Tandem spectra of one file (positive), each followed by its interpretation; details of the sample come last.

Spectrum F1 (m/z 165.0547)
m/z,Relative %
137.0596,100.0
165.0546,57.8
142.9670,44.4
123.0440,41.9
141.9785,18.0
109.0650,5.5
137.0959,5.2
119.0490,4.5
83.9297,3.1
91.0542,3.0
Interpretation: Ion formula C9H9O3+; adduct and structure open. Observed at 67 s.
Fragment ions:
- m/z 109.0650 C7H9O+
- m/z 119.0490 C8H7O+
- m/z 123.0440 C7H7O2+
- m/z 137.0596 C8H9O2+
- m/z 165.0546 C9H9O3+ (precursor)

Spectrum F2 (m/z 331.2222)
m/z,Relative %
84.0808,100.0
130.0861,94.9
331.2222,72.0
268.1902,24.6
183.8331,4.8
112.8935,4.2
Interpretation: Likely formula C16H30N2O5 ([M+H]+, ion C16H31N2O5+). Observed at 75 s.
Fragment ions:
- m/z 84.0808 C5H10N+
- m/z 130.0861 C6H12NO2+
- m/z 268.1902 C15H26NO3+
- m/z 331.2222 C16H31N2O5+ (precursor)
Candidates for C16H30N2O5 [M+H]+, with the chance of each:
- 0.12 NC(CCCCNC(=O)CCCCCCCCC(=O)O)C(=O)O (in silico)
- 0.07 NCCCCC(NC(=O)CCCCCCCCC(=O)O)C(=O)O (in silico)
- 0.81 none of these

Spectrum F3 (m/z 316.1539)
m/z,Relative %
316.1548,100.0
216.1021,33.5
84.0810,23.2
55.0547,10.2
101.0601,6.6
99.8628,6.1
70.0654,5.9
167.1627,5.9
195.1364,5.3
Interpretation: Ion formula C18H22NO4+; adduct and structure open. Observed at 77 s.
Fragment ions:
- m/z 55.0547 C4H7+
- m/z 70.0654 C4H8N+
- m/z 84.0810 C5H10N+
- m/z 101.0601 C5H9O2+
- m/z 216.1021 C13H14NO2+
- m/z 316.1548 C18H22NO4+ (precursor)

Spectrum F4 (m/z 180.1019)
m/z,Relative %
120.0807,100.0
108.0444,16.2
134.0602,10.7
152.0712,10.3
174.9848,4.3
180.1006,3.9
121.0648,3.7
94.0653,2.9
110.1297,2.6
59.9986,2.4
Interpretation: Likely formula C10H13NO2 ([M+H]+, ion C10H14NO2+). Observed at 78 s.
Fragment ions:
- m/z 108.0444 C6H6NO+
- m/z 120.0807 C8H10N+
- m/z 134.0602 C8H8NO+
- m/z 152.0712 C8H10NO2+
- m/z 180.1006 C10H14NO2+ (precursor)
Candidates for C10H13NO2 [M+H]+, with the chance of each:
- 0.06 N-[4-(2-hydroxyethyl)phenyl]acetamide, CC(=O)Nc1ccc(CCO)cc1
- 0.04 Methyl l-phenylalaninate, COC(=O)C(N)Cc1ccccc1
- 0.90 none of these

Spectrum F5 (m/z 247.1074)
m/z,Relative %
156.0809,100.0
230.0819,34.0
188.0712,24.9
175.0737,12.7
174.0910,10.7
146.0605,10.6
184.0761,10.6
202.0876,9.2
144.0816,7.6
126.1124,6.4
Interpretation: Likely formula C13H14N2O3 ([M+H]+, ion C13H15N2O3+). Observed at 86 s.
Fragment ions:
- m/z 144.0816 C10H10N+
- m/z 146.0605 C9H8NO+
- m/z 156.0809 C11H10N+
- m/z 174.0910 C11H12NO+
- m/z 184.0761 C12H10NO+
- m/z 188.0712 C11H10NO2+
- m/z 230.0819 C13H12NO3+
Candidates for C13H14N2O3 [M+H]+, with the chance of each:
- 0.36 O=C(O)C1Cc2c([nH]c3ccccc23)C(CO)N1
- 0.04 N-Acetyltryptophan, CC(=O)NC(Cc1c[nH]c2ccccc12)C(=O)O
- 0.60 none of these

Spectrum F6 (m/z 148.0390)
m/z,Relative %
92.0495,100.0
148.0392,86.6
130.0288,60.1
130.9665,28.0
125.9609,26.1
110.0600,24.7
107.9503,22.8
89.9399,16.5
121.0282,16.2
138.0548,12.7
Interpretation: Ion formula C8H6NO2+; adduct and structure open. Observed at 98 s.
Fragment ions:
- m/z 92.0495 C6H6N+
- m/z 121.0282 C7H5O2+
- m/z 148.0392 C8H6NO2+ (precursor)
Candidates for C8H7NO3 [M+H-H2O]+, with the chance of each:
- 0.24 Formylanthranilic acid, O=CNc1ccccc1C(=O)O
- 0.03 Isatinic acid, Nc1ccccc1C(=O)C(=O)O
- 0.73 none of these

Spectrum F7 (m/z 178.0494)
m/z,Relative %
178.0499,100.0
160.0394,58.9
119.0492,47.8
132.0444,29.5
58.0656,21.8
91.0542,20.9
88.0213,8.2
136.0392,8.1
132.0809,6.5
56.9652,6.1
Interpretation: Ion formula C9H8NO3+; adduct and structure open. Observed at 103 s.
Fragment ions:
- m/z 91.0542 C7H7+
- m/z 119.0492 C8H7O+
- m/z 132.0444 C8H6NO+
- m/z 136.0392 C7H6NO2+
- m/z 160.0394 C9H6NO2+
- m/z 178.0499 C9H8NO3+ (precursor)

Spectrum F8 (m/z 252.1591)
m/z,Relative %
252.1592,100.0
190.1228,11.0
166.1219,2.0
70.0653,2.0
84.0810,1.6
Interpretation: Ion formula C14H22NO3+; adduct and structure open. Observed at 108 s.
Fragment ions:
- m/z 70.0653 C4H8N+
- m/z 84.0810 C5H10N+
- m/z 166.1219 C10H16NO+
- m/z 190.1228 C12H16NO+
- m/z 252.1592 C14H22NO3+ (precursor)

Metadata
Organism or sample type: Mus musculus
Acquired on: Q Exactive
This injection: strain: C57BL/6N; time: pre sleep deprivation; sleep: ad libitum; latitude and longitude as deposited: 42.06 N, 87.67 W; treatment: BBS (control); material: stool; extract: methanol-water (1:1); method: C18 reverse phase, positive mode, Q Exactive
Project: ONR Primary - Stool
Keywords: sleep, GNPS, ONR, Stool, Metabolomics
Repository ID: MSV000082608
